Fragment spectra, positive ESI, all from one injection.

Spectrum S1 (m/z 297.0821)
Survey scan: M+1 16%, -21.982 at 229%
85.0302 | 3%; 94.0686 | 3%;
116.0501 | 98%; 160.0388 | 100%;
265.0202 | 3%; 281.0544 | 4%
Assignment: Ion formula C14H14N2NaO4+; adduct and structure open. RT 269 s.
Annotated peaks: m/z 116.0501 C8H6N+ | m/z 160.0388 C7H7NNaO2+ | m/z 281.0544 C13H10N2NaO4+ loss of CH4

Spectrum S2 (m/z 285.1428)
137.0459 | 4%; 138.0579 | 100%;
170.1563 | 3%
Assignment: Unknown. RT 270 s.

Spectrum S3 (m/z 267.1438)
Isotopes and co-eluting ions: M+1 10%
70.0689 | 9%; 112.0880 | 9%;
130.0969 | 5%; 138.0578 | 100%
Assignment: No confident match or formula. RT 271 s.

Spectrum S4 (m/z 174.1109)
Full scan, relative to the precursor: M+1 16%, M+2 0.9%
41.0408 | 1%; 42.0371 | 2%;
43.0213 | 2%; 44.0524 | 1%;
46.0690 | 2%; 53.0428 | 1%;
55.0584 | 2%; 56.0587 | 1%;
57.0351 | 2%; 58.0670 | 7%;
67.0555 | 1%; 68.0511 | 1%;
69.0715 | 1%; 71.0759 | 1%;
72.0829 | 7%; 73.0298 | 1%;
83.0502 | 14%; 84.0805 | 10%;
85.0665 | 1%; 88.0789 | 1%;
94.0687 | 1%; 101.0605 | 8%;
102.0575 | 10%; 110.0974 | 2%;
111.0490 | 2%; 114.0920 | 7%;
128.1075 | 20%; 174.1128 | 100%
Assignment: Ion C8H16NO3+, likely [M+H]+ of C8H15NO3; structure open. RT 275 s.
Annotated peaks: m/z 57.0351 C3H5O+ | m/z 58.0670 C3H8N+ | m/z 67.0555 C5H7+ | m/z 68.0511 C4H6N+ | m/z 69.0715 C5H9+ | m/z 72.0829 C4H10N+ | m/z 73.0298 C3H5O2+ | m/z 83.0502 C5H7O+ loss of C3H9NO2 | m/z 84.0805 C5H10N+ loss of C3H6O3 | m/z 85.0665 C5H9O+ loss of C3H7NO2 | m/z 101.0605 C5H9O2+ loss of C3H7NO | m/z 110.0974 C7H12N+ loss of CH2O2 + H2O | m/z 114.0920 C6H12NO+ loss of C2H4O2 | m/z 128.1075 C7H14NO+ loss of CH2O2 | m/z 174.1128 precursor
Structure candidates for C8H15NO3 [M+H]+, most likely first: 44% 5-[(dimethylamino)methyl]oxolane-2-carboxylic acid, CN(C)CC1CCC(C(=O)O)O1 | 5% 2-(dimethylamino)-2-(oxolan-2-yl)acetic acid, CN(C)C(C(=O)O)C1CCCO1 | 51% other

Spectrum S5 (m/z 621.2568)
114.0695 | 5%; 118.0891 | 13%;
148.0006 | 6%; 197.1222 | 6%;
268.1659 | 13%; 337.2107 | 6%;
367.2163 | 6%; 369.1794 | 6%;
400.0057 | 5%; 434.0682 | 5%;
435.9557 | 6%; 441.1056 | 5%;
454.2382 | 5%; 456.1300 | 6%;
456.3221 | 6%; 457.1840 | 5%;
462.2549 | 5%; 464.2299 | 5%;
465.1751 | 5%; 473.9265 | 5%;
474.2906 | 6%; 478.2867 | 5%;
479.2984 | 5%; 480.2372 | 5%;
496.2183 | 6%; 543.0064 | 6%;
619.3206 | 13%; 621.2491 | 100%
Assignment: No confident match or formula. RT 275 s.

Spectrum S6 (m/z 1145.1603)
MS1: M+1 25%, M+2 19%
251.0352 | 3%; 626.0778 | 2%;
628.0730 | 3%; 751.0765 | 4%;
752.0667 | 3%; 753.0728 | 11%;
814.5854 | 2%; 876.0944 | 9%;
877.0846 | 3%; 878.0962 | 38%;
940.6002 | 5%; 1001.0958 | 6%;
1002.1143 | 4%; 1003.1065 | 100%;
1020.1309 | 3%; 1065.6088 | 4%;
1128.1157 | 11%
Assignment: No confident match or formula. RT 279 s.

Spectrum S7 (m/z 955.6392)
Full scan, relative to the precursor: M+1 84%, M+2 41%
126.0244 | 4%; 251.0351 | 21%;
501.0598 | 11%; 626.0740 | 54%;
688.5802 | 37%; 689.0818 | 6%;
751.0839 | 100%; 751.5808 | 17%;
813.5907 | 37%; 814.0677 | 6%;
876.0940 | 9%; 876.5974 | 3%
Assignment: Not annotated. RT 279 s.

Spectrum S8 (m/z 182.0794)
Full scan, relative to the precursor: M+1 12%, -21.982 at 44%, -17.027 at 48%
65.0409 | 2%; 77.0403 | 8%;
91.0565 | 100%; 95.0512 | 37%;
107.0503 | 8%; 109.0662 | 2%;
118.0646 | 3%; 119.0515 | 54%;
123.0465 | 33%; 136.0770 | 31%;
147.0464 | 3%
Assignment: [M+H]+, C9H11NO3, C(=O)(O)C(N)Cc1ccc(O)cc1, Tyrosine [level 2] Regioisomers cannot be ruled out by MS2. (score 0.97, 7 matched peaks). RT 280 s.
Annotated peaks: m/z 77.0403 C6H5+ phenyl | m/z 91.0565 C7H7+ benzyl/tropylium | m/z 95.0512 C6H7O+ loss of C3H5NO2 | m/z 107.0503 C7H7O+ hydroxybenzyl | m/z 119.0515 C8H7O+ loss of CH5NO2 | m/z 123.0465 C7H7O2+ loss of C2H5NO | m/z 136.0770 C8H10NO+ tyrosine immonium

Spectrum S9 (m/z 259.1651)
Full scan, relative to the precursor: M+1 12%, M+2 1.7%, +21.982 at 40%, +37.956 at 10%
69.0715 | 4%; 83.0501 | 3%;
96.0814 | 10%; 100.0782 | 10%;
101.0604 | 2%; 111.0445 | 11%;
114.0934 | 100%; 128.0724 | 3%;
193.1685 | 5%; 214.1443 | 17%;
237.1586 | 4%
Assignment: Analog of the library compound (CCCC(=O)NCCCCCC(=O)O); mass difference +57.0215, +C2H3NO. 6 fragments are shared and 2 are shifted. So [M+H]+ of C12H22N2O4. Treat the relationship as a lead only. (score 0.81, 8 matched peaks). RT 284 s.
Annotated peaks: m/z 69.0715 C5H9+ | m/z 96.0814 C6H10N+ | m/z 114.0934 C6H12NO+ | m/z 128.0724 C6H10NO2+

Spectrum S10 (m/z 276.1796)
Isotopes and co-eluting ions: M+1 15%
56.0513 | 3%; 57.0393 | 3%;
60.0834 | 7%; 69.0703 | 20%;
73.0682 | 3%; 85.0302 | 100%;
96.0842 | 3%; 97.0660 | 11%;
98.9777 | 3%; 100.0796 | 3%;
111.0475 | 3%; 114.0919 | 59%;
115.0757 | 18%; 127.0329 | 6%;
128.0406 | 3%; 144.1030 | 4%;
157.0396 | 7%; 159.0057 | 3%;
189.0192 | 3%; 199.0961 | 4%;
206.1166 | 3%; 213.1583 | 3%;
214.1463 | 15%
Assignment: Level 3: CAR 6:0;O | C13H25NO5 | [M+H]+. Only the carbons, unsaturation and extra oxygens of the chain are known. RT 284 s.
Annotated peaks: m/z 69.0703 C5H9+ | m/z 85.0302 C4H5O2+ | m/z 97.0660 C6H9O+ | m/z 114.0919 C6H12NO+ | m/z 115.0757 C6H11O2+ | m/z 144.1030 C7H14NO2+ | m/z 214.1463 C11H20NO3+ loss of C2H6O2

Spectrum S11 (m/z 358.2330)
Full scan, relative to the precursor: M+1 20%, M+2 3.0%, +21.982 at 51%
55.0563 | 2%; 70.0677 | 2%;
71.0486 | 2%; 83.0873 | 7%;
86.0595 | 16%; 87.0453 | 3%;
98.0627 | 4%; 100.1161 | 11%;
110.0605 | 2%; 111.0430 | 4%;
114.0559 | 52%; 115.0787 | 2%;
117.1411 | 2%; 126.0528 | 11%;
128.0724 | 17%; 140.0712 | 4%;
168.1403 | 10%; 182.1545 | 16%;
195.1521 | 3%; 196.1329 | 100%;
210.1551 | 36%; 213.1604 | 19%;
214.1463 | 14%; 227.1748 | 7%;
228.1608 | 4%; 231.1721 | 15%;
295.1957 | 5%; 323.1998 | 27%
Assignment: Ion C17H32N3O5+, likely [M+H]+ of C17H31N3O5; structure open. RT 284 s.
Annotated peaks: m/z 83.0873 C6H11+ | m/z 86.0595 C4H8NO+ | m/z 114.0559 C5H8NO2+ | m/z 128.0724 C6H10NO2+ | m/z 168.1403 C10H18NO+ | m/z 182.1545 C11H20NO+ | m/z 196.1329 C11H18NO2+ | m/z 213.1604 C11H21N2O2+ | m/z 214.1463 C11H20NO3+ | m/z 231.1721 C11H23N2O3+ | m/z 323.1998 C17H27N2O4+ loss of H2O + NH3

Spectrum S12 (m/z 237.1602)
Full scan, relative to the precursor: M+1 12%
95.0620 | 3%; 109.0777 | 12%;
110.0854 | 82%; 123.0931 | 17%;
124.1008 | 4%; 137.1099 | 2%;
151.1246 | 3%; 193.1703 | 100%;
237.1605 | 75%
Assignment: Ion formula C13H21N2O2+; adduct and structure open. RT 284 s.
Annotated peaks: m/z 109.0777 C6H9N2+ | m/z 123.0931 C7H11N2+ | m/z 193.1703 C12H21N2+ loss of CO2 | m/z 237.1605 precursor

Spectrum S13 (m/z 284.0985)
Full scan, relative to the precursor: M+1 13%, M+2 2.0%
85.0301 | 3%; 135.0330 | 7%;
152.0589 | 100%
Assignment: Ion formula C10H14N5O5+; adduct and structure open. RT 284 s.
Annotated peaks: m/z 152.0589 C5H6N5O+

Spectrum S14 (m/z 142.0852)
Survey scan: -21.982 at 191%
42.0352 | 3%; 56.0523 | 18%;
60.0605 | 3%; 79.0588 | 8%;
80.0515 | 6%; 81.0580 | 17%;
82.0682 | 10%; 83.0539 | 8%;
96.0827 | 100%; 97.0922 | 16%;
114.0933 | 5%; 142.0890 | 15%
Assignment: Ion formula C7H12NO2+; adduct and structure open. Class: Carboxylic acids and derivatives. Possibly formed in the source. RT 285 s.
Annotated peaks: m/z 80.0515 C5H6N+ loss of C2H6O2 | m/z 96.0827 C6H10N+ loss of CH2O2 | m/z 114.0933 C6H12NO+ loss of CO | m/z 142.0890 precursor

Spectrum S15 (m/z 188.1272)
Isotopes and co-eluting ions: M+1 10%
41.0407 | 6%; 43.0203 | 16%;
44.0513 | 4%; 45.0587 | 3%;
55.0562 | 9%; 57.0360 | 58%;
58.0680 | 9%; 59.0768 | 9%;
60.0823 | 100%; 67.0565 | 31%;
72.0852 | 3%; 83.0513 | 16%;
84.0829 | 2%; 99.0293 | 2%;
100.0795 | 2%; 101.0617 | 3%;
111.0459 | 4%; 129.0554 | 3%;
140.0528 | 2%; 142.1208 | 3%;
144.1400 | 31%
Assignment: Ion formula C9H18NO3+; adduct and structure open. RT 285 s.
Annotated peaks: m/z 44.0513 C2H6N+ | m/z 55.0562 C4H7+ | m/z 60.0823 C3H10N+ | m/z 83.0513 C5H7O+ | m/z 111.0459 C6H7O2+ loss of C3H11NO | m/z 144.1400 C8H18NO+ loss of CO2

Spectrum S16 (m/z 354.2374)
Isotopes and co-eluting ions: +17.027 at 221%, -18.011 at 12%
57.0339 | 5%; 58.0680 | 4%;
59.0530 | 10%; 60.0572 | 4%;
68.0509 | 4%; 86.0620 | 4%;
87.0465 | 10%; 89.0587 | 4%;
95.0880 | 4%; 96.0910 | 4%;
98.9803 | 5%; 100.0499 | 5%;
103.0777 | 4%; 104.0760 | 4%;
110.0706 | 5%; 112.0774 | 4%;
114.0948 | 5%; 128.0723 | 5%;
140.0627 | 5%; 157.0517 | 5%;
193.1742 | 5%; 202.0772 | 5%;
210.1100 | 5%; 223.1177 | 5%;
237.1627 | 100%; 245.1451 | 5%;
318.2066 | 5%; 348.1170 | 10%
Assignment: Ion formula C18H32N3O4+; adduct and structure open. This ion alone may not settle the call. RT 286 s.
Annotated peaks: m/z 57.0339 C3H5O+ | m/z 68.0509 C4H6N+ | m/z 86.0620 C4H8NO+ | m/z 100.0499 C3H6N3O+ | m/z 103.0777 C5H11O2+ | m/z 110.0706 C5H8N3+ | m/z 112.0774 C6H10NO+ | m/z 128.0723 C6H10NO2+ | m/z 157.0517 C7H9O4+ | m/z 237.1627 C13H21N2O2+

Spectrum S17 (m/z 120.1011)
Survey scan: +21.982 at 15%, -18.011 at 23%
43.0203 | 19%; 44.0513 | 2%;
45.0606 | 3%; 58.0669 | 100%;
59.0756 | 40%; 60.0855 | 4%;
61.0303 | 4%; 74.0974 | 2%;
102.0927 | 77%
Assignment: Ion formula C5H14NO2+; adduct and structure open. RT 289 s.
Annotated peaks: m/z 58.0669 C3H8N+ loss of C2H6O2 | m/z 61.0303 C2H5O2+ loss of C3H9N | m/z 102.0927 C5H12NO+ loss of H2O
Structure candidates for C5H13NO2 [M+H]+, most likely first: 47% 1-hydroxy-2-(trimethylazaniumyl)ethanolate, C[N+](C)(C)CC([O-])O | 53% other

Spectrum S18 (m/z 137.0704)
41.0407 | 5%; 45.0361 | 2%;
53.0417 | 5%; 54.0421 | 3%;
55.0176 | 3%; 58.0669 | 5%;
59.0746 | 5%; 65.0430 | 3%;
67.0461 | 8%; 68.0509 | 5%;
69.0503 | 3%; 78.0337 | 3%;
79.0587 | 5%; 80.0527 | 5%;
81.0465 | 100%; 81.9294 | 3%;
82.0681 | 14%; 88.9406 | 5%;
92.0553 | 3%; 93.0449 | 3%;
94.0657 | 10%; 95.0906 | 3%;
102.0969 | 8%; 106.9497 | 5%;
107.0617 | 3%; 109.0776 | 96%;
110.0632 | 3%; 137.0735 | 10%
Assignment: Ion formula C7H9N2O+; adduct and structure open. RT 289 s.
Annotated peaks: m/z 68.0509 C4H6N+ loss of C3H3NO | m/z 81.0465 C4H5N2+ loss of C3H4O | m/z 94.0657 C6H8N+ loss of HNCO | m/z 109.0776 C6H9N2+ loss of CO | m/z 137.0735 precursor

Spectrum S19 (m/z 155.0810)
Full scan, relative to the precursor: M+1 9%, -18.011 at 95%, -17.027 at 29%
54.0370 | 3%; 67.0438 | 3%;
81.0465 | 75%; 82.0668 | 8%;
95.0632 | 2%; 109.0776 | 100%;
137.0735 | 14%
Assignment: Neutral formula C7H10N2O2 ([M+H]+); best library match 3-(1H-imidazol-4-yl)-2-methylpropanoic acid, SMILES CC(Cc1cnc[nH]1)C(=O)O. RT 289 s.
Annotated peaks: m/z 81.0465 C4H5N2+ loss of C3H6O2 | m/z 82.0668 C5H8N+ loss of C2H3NO2 | m/z 109.0776 C6H9N2+ loss of CH2O2 | m/z 137.0735 C7H9N2O+ loss of H2O

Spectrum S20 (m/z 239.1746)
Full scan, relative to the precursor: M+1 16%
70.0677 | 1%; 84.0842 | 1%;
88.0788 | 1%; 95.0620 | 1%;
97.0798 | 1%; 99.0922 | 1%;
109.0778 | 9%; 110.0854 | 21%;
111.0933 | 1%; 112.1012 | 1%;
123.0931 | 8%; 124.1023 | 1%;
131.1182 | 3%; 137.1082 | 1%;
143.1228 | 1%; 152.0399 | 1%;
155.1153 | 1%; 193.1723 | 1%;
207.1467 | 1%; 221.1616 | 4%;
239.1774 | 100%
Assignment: Ion formula C13H23N2O2+; adduct and structure open. RT 291 s.
Annotated peaks: m/z 95.0620 C5H7N2+ | m/z 109.0778 C6H9N2+ | m/z 123.0931 C7H11N2+ | m/z 131.1182 C6H15N2O+ | m/z 239.1774 precursor

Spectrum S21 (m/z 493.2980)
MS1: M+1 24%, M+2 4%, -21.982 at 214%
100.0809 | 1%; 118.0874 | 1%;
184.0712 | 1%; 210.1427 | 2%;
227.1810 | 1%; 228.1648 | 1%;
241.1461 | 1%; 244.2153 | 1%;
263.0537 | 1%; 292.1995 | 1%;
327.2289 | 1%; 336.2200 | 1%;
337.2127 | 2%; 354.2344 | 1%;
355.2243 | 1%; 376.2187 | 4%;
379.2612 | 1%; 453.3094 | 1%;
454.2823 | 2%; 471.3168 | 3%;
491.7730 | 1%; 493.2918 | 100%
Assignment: Not annotated. RT 291 s.

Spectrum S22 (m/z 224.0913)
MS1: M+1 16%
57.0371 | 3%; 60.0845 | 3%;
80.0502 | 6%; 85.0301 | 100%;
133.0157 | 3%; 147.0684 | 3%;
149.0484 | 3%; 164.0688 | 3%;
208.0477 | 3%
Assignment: Ion formula C11H14NO4+; adduct and structure open. RT 292 s.
Annotated peaks: m/z 80.0502 C5H6N+ | m/z 85.0301 C4H5O2+

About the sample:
Sample origin: Haliotis discus hannai
Mass spectrometer: ABI Sciex 5600 TripleTOF
Study design: Juvenile Pacific abalone were acclimated at 10 °C or 30 °C for 62 days, then exposed to acute 31 °C heat stress. Hepatopancreas metabolomes were compared before and after heat exposure to study metabolic adaptation to heat.
Acclimation: 30 °C for 62 days
Treatment: 31 °C acute heat for 3 hours
Material: hepatopancreas
Method: positive ion mode, HILIC
This injection: heat exposure: group H exposure to 31°C for 3hours
Project: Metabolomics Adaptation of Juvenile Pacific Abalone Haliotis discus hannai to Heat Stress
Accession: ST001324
